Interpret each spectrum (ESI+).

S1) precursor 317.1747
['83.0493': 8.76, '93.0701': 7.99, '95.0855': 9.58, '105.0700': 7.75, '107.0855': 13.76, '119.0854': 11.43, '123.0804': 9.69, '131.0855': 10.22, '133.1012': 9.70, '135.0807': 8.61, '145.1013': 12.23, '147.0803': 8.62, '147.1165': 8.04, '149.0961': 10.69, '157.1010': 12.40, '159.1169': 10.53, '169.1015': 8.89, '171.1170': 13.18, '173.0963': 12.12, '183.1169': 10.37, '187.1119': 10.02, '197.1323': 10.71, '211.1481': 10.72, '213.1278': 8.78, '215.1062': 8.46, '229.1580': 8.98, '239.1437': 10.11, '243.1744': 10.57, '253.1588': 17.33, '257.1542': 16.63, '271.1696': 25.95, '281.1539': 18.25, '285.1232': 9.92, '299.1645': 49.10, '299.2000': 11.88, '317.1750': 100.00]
The ion is C19H25O4+. Confidence 1.00. RT 7.0 min.
Fragment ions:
83.0493 C5H7O+
93.0701 C7H9+
95.0855 C7H11+
105.0700 C8H9+
107.0855 C8H11+
119.0854 C9H11+
123.0804 C8H11O+
131.0855 C10H11+
133.1012 C10H13+
135.0807 C9H11O+
145.1013 C11H13+
147.0803 C10H11O+
147.1165 C11H15+
149.0961 C10H13O+
157.1010 C12H13+
159.1169 C12H15+
169.1015 C13H13+
171.1170 C13H15+
173.0963 C12H13O+
183.1169 C14H15+
187.1119 C13H15O+
197.1323 C15H17+
211.1481 C16H19+
213.1278 C15H17O+
215.1062 C14H15O2+
229.1580 C16H21O+
239.1437 C17H19O+
243.1744 C17H23O+
253.1588 C18H21O+
257.1542 C17H21O2+
271.1696 C18H23O2+
281.1539 C19H21O2+
299.1645 C19H23O3+
317.1750 C19H25O4+ (precursor)

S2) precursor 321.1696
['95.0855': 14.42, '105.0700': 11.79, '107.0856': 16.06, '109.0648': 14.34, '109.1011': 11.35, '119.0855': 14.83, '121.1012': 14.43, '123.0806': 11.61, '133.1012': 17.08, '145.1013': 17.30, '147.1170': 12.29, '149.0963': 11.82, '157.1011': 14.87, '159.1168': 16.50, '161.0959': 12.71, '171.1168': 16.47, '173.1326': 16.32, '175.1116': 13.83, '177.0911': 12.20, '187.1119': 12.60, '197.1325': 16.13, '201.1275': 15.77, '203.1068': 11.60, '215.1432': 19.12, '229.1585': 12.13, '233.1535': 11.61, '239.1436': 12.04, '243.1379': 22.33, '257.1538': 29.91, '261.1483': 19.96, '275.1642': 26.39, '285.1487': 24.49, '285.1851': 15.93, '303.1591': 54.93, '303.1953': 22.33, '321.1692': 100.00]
Ion C18H25O5+, likely [M+H]+ of C18H24O5; structure open. Confidence 0.90. RT 7.0 min.
Fragment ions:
95.0855 C7H11+
105.0700 C8H9+
107.0856 C8H11+
109.0648 C7H9O+
109.1011 C8H13+
119.0855 C9H11+
121.1012 C9H13+
123.0806 C8H11O+
133.1012 C10H13+
145.1013 C11H13+
147.1170 C11H15+
149.0963 C10H13O+
157.1011 C12H13+
159.1168 C12H15+
161.0959 C11H13O+
171.1168 C13H15+
173.1326 C13H17+
175.1116 C12H15O+
177.0911 C11H13O2+
187.1119 C13H15O+
197.1325 C15H17+
201.1275 C14H17O+
203.1068 C13H15O2+
215.1432 C15H19O+
229.1585 C16H21O+
233.1535 C15H21O2+
239.1436 C17H19O+
243.1379 C16H19O2+
257.1538 C17H21O2+
261.1483 C16H21O3+
275.1642 C17H23O3+
285.1487 C18H21O3+
303.1591 C18H23O4+
321.1692 C18H25O5+ (precursor)

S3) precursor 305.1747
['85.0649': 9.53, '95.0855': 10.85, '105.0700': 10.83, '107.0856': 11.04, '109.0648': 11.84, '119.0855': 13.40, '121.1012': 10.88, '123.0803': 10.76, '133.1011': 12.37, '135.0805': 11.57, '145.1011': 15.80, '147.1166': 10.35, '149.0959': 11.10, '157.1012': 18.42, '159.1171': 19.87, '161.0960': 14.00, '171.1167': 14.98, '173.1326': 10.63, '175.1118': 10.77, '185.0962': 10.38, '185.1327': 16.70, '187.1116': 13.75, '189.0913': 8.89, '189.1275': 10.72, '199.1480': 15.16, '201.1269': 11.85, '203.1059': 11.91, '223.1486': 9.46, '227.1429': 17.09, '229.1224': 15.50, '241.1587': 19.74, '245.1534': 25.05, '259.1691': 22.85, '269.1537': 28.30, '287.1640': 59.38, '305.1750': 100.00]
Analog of parthenolide (C=C1C(=O)OC2C1CCC(C)=CCCC1(C)OC21); mass difference +56.0262, +C3H4O. Formula C18H24O4, [M+H]+. The link is tentative. RT 7.0 min.
Fragment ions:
95.0855 C7H11+
105.0700 C8H9+
107.0856 C8H11+
109.0648 C7H9O+
119.0855 C9H11+
121.1012 C9H13+
123.0803 C8H11O+
133.1011 C10H13+
135.0805 C9H11O+
145.1011 C11H13+
147.1166 C11H15+
149.0959 C10H13O+
157.1012 C12H13+
159.1171 C12H15+
161.0960 C11H13O+
171.1167 C13H15+
175.1118 C12H15O+
185.0962 C13H13O+
185.1327 C14H17+
187.1116 C13H15O+
189.0913 C12H13O2+
189.1275 C13H17O+
201.1269 C14H17O+
203.1059 C13H15O2+
227.1429 C16H19O+
229.1224 C15H17O2+
241.1587 C17H21O+
245.1534 C16H21O2+
259.1691 C17H23O2+
269.1537 C18H21O2+
287.1640 C18H23O3+
305.1750 C18H25O4+ (precursor)

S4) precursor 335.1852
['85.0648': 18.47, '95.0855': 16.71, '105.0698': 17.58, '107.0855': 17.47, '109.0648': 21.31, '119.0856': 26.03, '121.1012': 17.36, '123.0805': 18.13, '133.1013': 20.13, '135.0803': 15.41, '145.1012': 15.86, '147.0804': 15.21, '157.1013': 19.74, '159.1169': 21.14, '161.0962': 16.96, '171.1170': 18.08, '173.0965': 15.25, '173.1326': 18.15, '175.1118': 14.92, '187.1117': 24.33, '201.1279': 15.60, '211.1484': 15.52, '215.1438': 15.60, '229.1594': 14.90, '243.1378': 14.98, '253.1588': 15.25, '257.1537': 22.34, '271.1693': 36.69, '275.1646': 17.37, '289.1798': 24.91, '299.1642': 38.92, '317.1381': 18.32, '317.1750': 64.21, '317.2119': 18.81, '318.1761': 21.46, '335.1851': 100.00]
The ion is C19H27O5+. Confidence 1.00. RT 7.1 min.
Fragment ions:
85.0648 C5H9O+
95.0855 C7H11+
105.0698 C8H9+
107.0855 C8H11+
109.0648 C7H9O+
119.0856 C9H11+
121.1012 C9H13+
123.0805 C8H11O+
133.1013 C10H13+
135.0803 C9H11O+
145.1012 C11H13+
147.0804 C10H11O+
157.1013 C12H13+
159.1169 C12H15+
161.0962 C11H13O+
171.1170 C13H15+
173.0965 C12H13O+
173.1326 C13H17+
175.1118 C12H15O+
187.1117 C13H15O+
201.1279 C14H17O+
211.1484 C16H19+
215.1438 C15H19O+
229.1594 C16H21O+
243.1378 C16H19O2+
253.1588 C18H21O+
257.1537 C17H21O2+
271.1693 C18H23O2+
275.1646 C17H23O3+
289.1798 C18H25O3+
299.1642 C19H23O3+
317.1750 C19H25O4+
335.1851 C19H27O5+ (precursor)

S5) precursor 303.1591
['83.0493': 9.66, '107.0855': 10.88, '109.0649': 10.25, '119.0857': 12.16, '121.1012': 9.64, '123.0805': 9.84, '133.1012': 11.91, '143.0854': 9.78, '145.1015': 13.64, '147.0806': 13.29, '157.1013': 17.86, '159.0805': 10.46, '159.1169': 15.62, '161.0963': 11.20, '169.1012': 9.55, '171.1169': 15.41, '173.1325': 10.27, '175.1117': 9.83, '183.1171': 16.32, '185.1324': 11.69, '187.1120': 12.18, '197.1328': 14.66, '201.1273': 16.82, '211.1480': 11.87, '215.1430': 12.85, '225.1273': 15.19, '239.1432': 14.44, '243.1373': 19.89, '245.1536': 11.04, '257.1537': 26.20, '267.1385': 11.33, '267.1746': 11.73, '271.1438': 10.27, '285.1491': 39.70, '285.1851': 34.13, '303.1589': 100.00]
The ion is C18H23O4+. Confidence 1.00. RT 7.0 min.
Fragment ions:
83.0493 C5H7O+
107.0855 C8H11+
109.0649 C7H9O+
119.0857 C9H11+
121.1012 C9H13+
123.0805 C8H11O+
133.1012 C10H13+
143.0854 C11H11+
145.1015 C11H13+
147.0806 C10H11O+
157.1013 C12H13+
159.0805 C11H11O+
159.1169 C12H15+
161.0963 C11H13O+
169.1012 C13H13+
171.1169 C13H15+
173.1325 C13H17+
175.1117 C12H15O+
183.1171 C14H15+
185.1324 C14H17+
187.1120 C13H15O+
197.1328 C15H17+
201.1273 C14H17O+
211.1480 C16H19+
215.1430 C15H19O+
225.1273 C16H17O+
239.1432 C17H19O+
243.1373 C16H19O2+
245.1536 C16H21O2+
257.1537 C17H21O2+
267.1385 C18H19O2+
285.1491 C18H21O3+
303.1589 C18H23O4+ (precursor)

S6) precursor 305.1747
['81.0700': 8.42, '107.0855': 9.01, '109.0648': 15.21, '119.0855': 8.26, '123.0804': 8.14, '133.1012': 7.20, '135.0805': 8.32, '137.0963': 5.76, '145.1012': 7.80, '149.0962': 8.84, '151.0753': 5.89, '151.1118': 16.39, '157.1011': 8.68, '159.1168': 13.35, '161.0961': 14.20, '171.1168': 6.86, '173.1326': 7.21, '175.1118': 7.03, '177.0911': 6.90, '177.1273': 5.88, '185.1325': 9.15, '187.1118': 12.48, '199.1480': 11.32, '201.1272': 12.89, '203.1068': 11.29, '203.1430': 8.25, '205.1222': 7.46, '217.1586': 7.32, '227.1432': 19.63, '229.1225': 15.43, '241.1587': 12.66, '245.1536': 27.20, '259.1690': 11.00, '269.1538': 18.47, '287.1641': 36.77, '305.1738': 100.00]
Level 3: related to the [M+H]+ ion of parthenolide, C=C1C(=O)OC2C1CCC(C)=CCCC1(C)OC21, with +C3H4O (+56.0262 Da). So [M+H]+ of C18H24O4. The scaffold is a hypothesis. RT 7.1 min.
Fragment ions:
81.0700 C6H9+
107.0855 C8H11+
109.0648 C7H9O+
119.0855 C9H11+
123.0804 C8H11O+
133.1012 C10H13+
135.0805 C9H11O+
137.0963 C9H13O+
145.1012 C11H13+
149.0962 C10H13O+
151.0753 C9H11O2+
151.1118 C10H15O+
157.1011 C12H13+
159.1168 C12H15+
161.0961 C11H13O+
171.1168 C13H15+
175.1118 C12H15O+
177.0911 C11H13O2+
177.1273 C12H17O+
185.1325 C14H17+
187.1118 C13H15O+
201.1272 C14H17O+
203.1068 C13H15O2+
203.1430 C14H19O+
217.1586 C15H21O+
227.1432 C16H19O+
229.1225 C15H17O2+
241.1587 C17H21O+
245.1536 C16H21O2+
259.1690 C17H23O2+
269.1538 C18H21O2+
287.1641 C18H23O3+
305.1738 C18H25O4+ (precursor)

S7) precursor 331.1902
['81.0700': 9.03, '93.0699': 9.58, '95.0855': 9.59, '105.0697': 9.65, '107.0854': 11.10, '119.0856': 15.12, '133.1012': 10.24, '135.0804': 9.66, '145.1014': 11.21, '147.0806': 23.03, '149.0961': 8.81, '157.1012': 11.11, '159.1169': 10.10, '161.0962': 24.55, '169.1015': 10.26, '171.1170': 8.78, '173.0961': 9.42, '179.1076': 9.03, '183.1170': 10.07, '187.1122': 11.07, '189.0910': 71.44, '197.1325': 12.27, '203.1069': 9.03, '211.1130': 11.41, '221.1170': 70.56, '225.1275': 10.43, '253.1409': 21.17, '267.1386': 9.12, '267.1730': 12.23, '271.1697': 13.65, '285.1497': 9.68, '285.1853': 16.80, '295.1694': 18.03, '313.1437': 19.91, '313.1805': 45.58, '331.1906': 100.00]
The ion is C20H27O4+. Confidence 1.00. RT 7.0 min.
Fragment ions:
81.0700 C6H9+
93.0699 C7H9+
95.0855 C7H11+
105.0697 C8H9+
107.0854 C8H11+
119.0856 C9H11+
133.1012 C10H13+
135.0804 C9H11O+
145.1014 C11H13+
147.0806 C10H11O+
149.0961 C10H13O+
157.1012 C12H13+
159.1169 C12H15+
161.0962 C11H13O+
169.1015 C13H13+
171.1170 C13H15+
173.0961 C12H13O+
179.1076 C11H15O2+
183.1170 C14H15+
187.1122 C13H15O+
189.0910 C12H13O2+
197.1325 C15H17+
203.1069 C13H15O2+
221.1170 C13H17O3+
225.1275 C16H17O+
267.1386 C18H19O2+
271.1697 C18H23O2+
285.1497 C18H21O3+
285.1853 C19H25O2+
295.1694 C20H23O2+
313.1805 C20H25O3+
331.1906 C20H27O4+ (precursor)

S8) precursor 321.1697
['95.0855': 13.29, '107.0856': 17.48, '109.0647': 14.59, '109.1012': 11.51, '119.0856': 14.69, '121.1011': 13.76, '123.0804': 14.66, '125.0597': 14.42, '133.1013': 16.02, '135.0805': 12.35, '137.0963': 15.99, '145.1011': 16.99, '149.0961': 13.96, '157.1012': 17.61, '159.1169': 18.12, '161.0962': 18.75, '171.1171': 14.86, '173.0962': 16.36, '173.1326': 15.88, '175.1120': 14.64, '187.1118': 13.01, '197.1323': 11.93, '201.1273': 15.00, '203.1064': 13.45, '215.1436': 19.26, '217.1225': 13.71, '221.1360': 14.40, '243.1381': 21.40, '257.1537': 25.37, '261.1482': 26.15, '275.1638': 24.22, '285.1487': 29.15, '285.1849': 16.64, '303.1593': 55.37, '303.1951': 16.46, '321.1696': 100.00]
Ion C18H25O5+, likely [M+H]+ of C18H24O5; structure open. Confidence 0.90. RT 6.9 min.
Fragment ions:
95.0855 C7H11+
107.0856 C8H11+
109.0647 C7H9O+
109.1012 C8H13+
119.0856 C9H11+
121.1011 C9H13+
123.0804 C8H11O+
125.0597 C7H9O2+
133.1013 C10H13+
135.0805 C9H11O+
137.0963 C9H13O+
145.1011 C11H13+
149.0961 C10H13O+
157.1012 C12H13+
159.1169 C12H15+
161.0962 C11H13O+
171.1171 C13H15+
173.0962 C12H13O+
173.1326 C13H17+
175.1120 C12H15O+
187.1118 C13H15O+
197.1323 C15H17+
201.1273 C14H17O+
203.1064 C13H15O2+
215.1436 C15H19O+
217.1225 C14H17O2+
243.1381 C16H19O2+
257.1537 C17H21O2+
261.1482 C16H21O3+
275.1638 C17H23O3+
285.1487 C18H21O3+
303.1593 C18H23O4+
321.1696 C18H25O5+ (precursor)

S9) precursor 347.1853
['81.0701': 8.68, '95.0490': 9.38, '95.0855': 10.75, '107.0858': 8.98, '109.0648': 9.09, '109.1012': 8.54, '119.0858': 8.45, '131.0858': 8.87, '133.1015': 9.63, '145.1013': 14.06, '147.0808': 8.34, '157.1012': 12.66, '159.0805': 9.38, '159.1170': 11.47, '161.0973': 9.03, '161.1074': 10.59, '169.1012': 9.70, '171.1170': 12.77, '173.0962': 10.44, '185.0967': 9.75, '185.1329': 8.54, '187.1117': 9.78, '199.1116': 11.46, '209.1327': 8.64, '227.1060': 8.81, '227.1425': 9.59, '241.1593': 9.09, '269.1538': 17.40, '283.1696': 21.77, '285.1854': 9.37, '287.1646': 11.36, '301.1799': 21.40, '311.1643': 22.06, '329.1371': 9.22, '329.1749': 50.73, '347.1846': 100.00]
The ion is C20H27O5+. Confidence 1.00. RT 7.0 min.
Fragment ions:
81.0701 C6H9+
95.0490 C6H7O+
95.0855 C7H11+
107.0858 C8H11+
109.0648 C7H9O+
109.1012 C8H13+
119.0858 C9H11+
131.0858 C10H11+
133.1015 C10H13+
145.1013 C11H13+
147.0808 C10H11O+
157.1012 C12H13+
159.0805 C11H11O+
159.1170 C12H15+
169.1012 C13H13+
171.1170 C13H15+
173.0962 C12H13O+
185.0967 C13H13O+
185.1329 C14H17+
187.1117 C13H15O+
199.1116 C14H15O+
209.1327 C16H17+
227.1060 C15H15O2+
227.1425 C16H19O+
241.1593 C17H21O+
269.1538 C18H21O2+
283.1696 C19H23O2+
285.1854 C19H25O2+
287.1646 C18H23O3+
301.1799 C19H25O3+
311.1643 C20H23O3+
329.1749 C20H25O4+
347.1846 C20H27O5+ (precursor)

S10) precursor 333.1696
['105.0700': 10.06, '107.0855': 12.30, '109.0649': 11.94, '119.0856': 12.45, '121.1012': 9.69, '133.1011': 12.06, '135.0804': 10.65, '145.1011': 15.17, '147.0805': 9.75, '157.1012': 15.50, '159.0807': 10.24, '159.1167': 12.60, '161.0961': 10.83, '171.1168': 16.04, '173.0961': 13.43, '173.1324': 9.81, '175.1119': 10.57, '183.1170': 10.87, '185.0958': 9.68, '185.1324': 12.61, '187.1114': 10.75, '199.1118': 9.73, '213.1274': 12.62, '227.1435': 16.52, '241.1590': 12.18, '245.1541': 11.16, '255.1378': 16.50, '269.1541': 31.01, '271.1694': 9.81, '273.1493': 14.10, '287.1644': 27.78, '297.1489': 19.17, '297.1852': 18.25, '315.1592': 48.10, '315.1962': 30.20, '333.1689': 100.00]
The ion is C19H25O5+. Confidence 1.00. RT 7.0 min.
Fragment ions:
105.0700 C8H9+
107.0855 C8H11+
109.0649 C7H9O+
119.0856 C9H11+
121.1012 C9H13+
133.1011 C10H13+
135.0804 C9H11O+
145.1011 C11H13+
147.0805 C10H11O+
157.1012 C12H13+
159.0807 C11H11O+
159.1167 C12H15+
161.0961 C11H13O+
171.1168 C13H15+
173.0961 C12H13O+
173.1324 C13H17+
175.1119 C12H15O+
183.1170 C14H15+
185.0958 C13H13O+
185.1324 C14H17+
187.1114 C13H15O+
199.1118 C14H15O+
213.1274 C15H17O+
227.1435 C16H19O+
241.1590 C17H21O+
245.1541 C16H21O2+
255.1378 C17H19O2+
269.1541 C18H21O2+
271.1694 C18H23O2+
273.1493 C17H21O3+
287.1644 C18H23O3+
297.1489 C19H21O3+
315.1592 C19H23O4+
333.1689 C19H25O5+ (precursor)

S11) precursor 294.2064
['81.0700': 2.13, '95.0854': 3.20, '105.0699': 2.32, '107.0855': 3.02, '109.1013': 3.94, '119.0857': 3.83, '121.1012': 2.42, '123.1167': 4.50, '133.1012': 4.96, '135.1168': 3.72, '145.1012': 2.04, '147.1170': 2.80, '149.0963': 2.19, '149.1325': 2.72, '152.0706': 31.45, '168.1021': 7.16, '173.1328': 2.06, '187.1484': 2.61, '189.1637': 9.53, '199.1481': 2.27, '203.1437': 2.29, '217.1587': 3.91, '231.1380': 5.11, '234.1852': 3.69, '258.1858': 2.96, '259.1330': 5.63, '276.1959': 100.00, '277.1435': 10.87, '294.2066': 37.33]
The ion is C17H28NO3+. Confidence 1.00. RT 6.9 min.
Fragment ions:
123.1167 C9H15+
133.1012 C10H13+
152.0706 C8H10NO2+
168.1021 C9H14NO2+
189.1637 C14H21+
231.1380 C15H19O2+
276.1959 C17H26NO2+
294.2066 C17H28NO3+ (precursor)

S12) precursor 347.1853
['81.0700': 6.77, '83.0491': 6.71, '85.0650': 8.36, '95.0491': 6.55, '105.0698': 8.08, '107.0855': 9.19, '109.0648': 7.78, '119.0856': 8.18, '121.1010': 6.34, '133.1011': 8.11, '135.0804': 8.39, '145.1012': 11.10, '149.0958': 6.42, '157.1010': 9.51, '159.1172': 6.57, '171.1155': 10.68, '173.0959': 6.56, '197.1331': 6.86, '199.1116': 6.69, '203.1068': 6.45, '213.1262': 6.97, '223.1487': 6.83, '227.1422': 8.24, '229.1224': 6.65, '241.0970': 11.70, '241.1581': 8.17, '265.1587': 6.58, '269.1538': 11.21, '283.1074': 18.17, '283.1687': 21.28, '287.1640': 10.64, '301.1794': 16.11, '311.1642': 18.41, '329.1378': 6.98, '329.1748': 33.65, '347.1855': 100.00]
The ion is C20H27O5+. Confidence 1.00. RT 6.9 min.
Fragment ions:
81.0700 C6H9+
83.0491 C5H7O+
85.0650 C5H9O+
95.0491 C6H7O+
105.0698 C8H9+
107.0855 C8H11+
109.0648 C7H9O+
119.0856 C9H11+
121.1010 C9H13+
133.1011 C10H13+
135.0804 C9H11O+
145.1012 C11H13+
149.0958 C10H13O+
157.1010 C12H13+
159.1172 C12H15+
173.0959 C12H13O+
197.1331 C15H17+
199.1116 C14H15O+
203.1068 C13H15O2+
223.1487 C17H19+
227.1422 C16H19O+
229.1224 C15H17O2+
241.1581 C17H21O+
265.1587 C19H21O+
269.1538 C18H21O2+
283.1687 C19H23O2+
287.1640 C18H23O3+
301.1794 C19H25O3+
311.1642 C20H23O3+
329.1748 C20H25O4+
347.1855 C20H27O5+ (precursor)

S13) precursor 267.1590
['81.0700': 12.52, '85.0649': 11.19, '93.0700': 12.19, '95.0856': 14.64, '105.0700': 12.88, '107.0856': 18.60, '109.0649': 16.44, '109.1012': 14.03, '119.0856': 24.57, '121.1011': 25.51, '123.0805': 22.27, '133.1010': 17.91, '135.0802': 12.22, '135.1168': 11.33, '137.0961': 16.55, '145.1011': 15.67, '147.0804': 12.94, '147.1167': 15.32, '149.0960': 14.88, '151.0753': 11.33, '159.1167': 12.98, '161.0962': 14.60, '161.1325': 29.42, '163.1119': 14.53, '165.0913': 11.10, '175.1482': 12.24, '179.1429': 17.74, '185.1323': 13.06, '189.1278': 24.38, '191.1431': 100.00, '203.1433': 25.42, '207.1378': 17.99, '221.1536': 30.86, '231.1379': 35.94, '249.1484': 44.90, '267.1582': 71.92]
Level 3: related to the [M+H]+ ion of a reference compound, CC(C(=O)O)=C1CCC2(C)CCC(=O)C(C)C2C1=O, with +H2 (+2.0157 Da). Formula C15H22O4, [M+H]+. The scaffold is a hypothesis. RT 7.1 min.
Fragment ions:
81.0700 C6H9+
85.0649 C5H9O+
93.0700 C7H9+
95.0856 C7H11+
105.0700 C8H9+
107.0856 C8H11+
109.0649 C7H9O+
109.1012 C8H13+
119.0856 C9H11+
121.1011 C9H13+
123.0805 C8H11O+
133.1010 C10H13+
135.0802 C9H11O+
135.1168 C10H15+
137.0961 C9H13O+
145.1011 C11H13+
147.0804 C10H11O+
147.1167 C11H15+
149.0960 C10H13O+
151.0753 C9H11O2+
159.1167 C12H15+
161.0962 C11H13O+
161.1325 C12H17+
163.1119 C11H15O+
175.1482 C13H19+
179.1429 C12H19O+
185.1323 C14H17+
191.1431 C13H19O+
203.1433 C14H19O+
207.1378 C13H19O2+
221.1536 C14H21O2+
231.1379 C15H19O2+
249.1484 C15H21O3+
267.1582 C15H23O4+ (precursor)

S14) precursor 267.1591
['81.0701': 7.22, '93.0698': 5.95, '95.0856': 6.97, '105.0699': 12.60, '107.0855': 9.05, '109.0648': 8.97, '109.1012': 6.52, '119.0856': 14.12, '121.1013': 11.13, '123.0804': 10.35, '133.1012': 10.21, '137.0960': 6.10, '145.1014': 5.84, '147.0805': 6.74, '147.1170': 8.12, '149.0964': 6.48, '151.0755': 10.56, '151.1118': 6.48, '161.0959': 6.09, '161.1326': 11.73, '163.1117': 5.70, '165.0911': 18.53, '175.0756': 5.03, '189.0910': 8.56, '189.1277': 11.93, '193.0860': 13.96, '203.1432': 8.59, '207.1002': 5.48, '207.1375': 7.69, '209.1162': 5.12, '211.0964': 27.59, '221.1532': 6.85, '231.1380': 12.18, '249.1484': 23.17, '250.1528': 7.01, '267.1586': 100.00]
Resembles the [M+H]+ spectrum of Zerumbone epoxide (CC1=CCCC2(C)OC2CC(C)(C)C=CC1=O, m/z 235.1693); the precursor differs by +O2. Likely C15H22O4, observed as [M+H]+. Treat the relationship as a lead only. RT 6.9 min.
Fragment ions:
95.0856 C7H11+
105.0699 C8H9+
107.0855 C8H11+
109.0648 C7H9O+
119.0856 C9H11+
121.1013 C9H13+
123.0804 C8H11O+
133.1012 C10H13+
137.0960 C9H13O+
145.1014 C11H13+
147.0805 C10H11O+
147.1170 C11H15+
149.0964 C10H13O+
151.0755 C9H11O2+
151.1118 C10H15O+
161.0959 C11H13O+
161.1326 C12H17+
163.1117 C11H15O+
165.0911 C10H13O2+
189.0910 C12H13O2+
189.1277 C13H17O+
193.0860 C11H13O3+
207.1375 C13H19O2+
211.0964 C11H15O4+
221.1532 C14H21O2+
231.1380 C15H19O2+
249.1484 C15H21O3+
267.1586 C15H23O4+ (precursor)

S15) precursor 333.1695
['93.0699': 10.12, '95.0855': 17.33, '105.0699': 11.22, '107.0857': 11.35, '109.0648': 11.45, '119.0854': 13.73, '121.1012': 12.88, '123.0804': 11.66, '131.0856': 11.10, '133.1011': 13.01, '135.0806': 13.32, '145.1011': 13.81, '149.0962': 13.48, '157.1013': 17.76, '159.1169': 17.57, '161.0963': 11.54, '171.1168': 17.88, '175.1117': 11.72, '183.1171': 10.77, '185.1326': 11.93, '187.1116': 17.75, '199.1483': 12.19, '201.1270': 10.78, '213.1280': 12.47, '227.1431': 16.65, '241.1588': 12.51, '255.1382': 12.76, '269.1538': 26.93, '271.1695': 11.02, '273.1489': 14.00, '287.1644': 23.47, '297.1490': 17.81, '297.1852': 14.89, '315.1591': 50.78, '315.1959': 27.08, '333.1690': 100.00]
The ion is C19H25O5+. Confidence 1.00. RT 7.1 min.
Fragment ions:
93.0699 C7H9+
95.0855 C7H11+
105.0699 C8H9+
107.0857 C8H11+
109.0648 C7H9O+
119.0854 C9H11+
121.1012 C9H13+
123.0804 C8H11O+
131.0856 C10H11+
133.1011 C10H13+
135.0806 C9H11O+
145.1011 C11H13+
149.0962 C10H13O+
157.1013 C12H13+
159.1169 C12H15+
161.0963 C11H13O+
171.1168 C13H15+
175.1117 C12H15O+
183.1171 C14H15+
185.1326 C14H17+
187.1116 C13H15O+
199.1483 C15H19+
201.1270 C14H17O+
213.1280 C15H17O+
227.1431 C16H19O+
241.1588 C17H21O+
255.1382 C17H19O2+
269.1538 C18H21O2+
271.1695 C18H23O2+
273.1489 C17H21O3+
287.1644 C18H23O3+
297.1490 C19H21O3+
315.1591 C19H23O4+
333.1690 C19H25O5+ (precursor)

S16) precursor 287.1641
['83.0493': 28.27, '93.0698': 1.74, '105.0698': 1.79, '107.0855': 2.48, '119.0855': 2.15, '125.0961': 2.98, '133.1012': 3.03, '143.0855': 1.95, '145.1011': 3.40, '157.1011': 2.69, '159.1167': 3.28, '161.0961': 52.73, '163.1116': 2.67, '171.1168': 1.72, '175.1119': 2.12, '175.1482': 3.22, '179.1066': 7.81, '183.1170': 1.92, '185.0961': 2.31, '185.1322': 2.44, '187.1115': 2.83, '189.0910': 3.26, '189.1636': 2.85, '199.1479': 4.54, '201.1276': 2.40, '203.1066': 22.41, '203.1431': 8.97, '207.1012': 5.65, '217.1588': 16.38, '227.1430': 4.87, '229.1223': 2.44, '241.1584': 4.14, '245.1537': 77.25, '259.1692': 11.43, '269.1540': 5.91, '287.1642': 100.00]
The ion is C18H23O3+. Confidence 0.99. RT 7.0 min.
Fragment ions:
83.0493 C5H7O+
145.1011 C11H13+
159.1167 C12H15+
161.0961 C11H13O+
175.1482 C13H19+
179.1066 C11H15O2+
189.0910 C12H13O2+
199.1479 C15H19+
203.1066 C13H15O2+
203.1431 C14H19O+
207.1012 C12H15O3+
217.1588 C15H21O+
227.1430 C16H19O+
241.1584 C17H21O+
245.1537 C16H21O2+
259.1692 C17H23O2+
269.1540 C18H21O2+
287.1642 C18H23O3+ (precursor)

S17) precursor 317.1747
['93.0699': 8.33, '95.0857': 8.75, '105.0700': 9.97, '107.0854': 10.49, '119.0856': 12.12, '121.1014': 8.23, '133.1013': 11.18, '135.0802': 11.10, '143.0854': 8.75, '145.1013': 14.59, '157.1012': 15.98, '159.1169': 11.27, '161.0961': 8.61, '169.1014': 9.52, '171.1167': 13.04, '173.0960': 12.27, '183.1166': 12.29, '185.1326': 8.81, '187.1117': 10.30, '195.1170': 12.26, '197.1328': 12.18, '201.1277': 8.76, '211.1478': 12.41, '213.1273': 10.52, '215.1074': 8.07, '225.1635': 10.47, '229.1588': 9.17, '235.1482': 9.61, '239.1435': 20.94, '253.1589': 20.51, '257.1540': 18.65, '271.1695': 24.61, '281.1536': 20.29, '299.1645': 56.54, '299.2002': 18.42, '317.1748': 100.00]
The ion is C19H25O4+. Confidence 1.00. RT 7.1 min.
Fragment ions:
93.0699 C7H9+
95.0857 C7H11+
105.0700 C8H9+
107.0854 C8H11+
119.0856 C9H11+
121.1014 C9H13+
133.1013 C10H13+
135.0802 C9H11O+
143.0854 C11H11+
145.1013 C11H13+
157.1012 C12H13+
159.1169 C12H15+
161.0961 C11H13O+
169.1014 C13H13+
171.1167 C13H15+
173.0960 C12H13O+
183.1166 C14H15+
185.1326 C14H17+
187.1117 C13H15O+
195.1170 C15H15+
197.1328 C15H17+
201.1277 C14H17O+
211.1478 C16H19+
213.1273 C15H17O+
215.1074 C14H15O2+
225.1635 C17H21+
229.1588 C16H21O+
235.1482 C18H19+
239.1435 C17H19O+
253.1589 C18H21O+
257.1540 C17H21O2+
271.1695 C18H23O2+
281.1536 C19H21O2+
299.1645 C19H23O3+
317.1748 C19H25O4+ (precursor)

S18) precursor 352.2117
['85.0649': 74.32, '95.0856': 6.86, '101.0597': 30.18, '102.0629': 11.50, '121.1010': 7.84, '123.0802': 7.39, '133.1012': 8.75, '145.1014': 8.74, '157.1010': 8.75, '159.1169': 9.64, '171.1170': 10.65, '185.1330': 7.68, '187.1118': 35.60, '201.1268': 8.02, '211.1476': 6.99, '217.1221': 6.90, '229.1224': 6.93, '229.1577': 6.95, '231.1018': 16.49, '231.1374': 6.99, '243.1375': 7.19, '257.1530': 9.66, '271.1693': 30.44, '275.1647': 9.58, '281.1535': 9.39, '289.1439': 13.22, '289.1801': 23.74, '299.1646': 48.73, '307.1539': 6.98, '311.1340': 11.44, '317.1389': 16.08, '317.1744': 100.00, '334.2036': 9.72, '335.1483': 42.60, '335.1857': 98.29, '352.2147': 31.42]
The ion is C19H30NO5+. Confidence 1.00. RT 7.1 min.
Fragment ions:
85.0649 C5H9O+
95.0856 C7H11+
101.0597 C5H9O2+
121.1010 C9H13+
123.0802 C8H11O+
133.1012 C10H13+
145.1014 C11H13+
157.1010 C12H13+
159.1169 C12H15+
171.1170 C13H15+
185.1330 C14H17+
187.1118 C13H15O+
201.1268 C14H17O+
211.1476 C16H19+
217.1221 C14H17O2+
231.1374 C15H19O2+
243.1375 C16H19O2+
257.1530 C17H21O2+
271.1693 C18H23O2+
275.1647 C17H23O3+
281.1535 C19H21O2+
289.1439 C17H21O4+
289.1801 C18H25O3+
299.1646 C19H23O3+
307.1539 C17H23O5+
317.1744 C19H25O4+
335.1857 C19H27O5+
352.2147 C19H30NO5+ (precursor)

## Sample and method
Source given for the study: environmental samples
Instrument: Q Exactive
Preparation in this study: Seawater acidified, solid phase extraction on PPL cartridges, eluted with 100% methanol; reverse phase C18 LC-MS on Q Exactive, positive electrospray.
Sample: extract: solid phase extraction (PPL), methanol; method: C18 reverse phase, Q Exactive, positive ESI; material: dissolved organic matter from seawater (PPL extract); setting: oxycline
Study: Lab ETNP 2017 and 2018
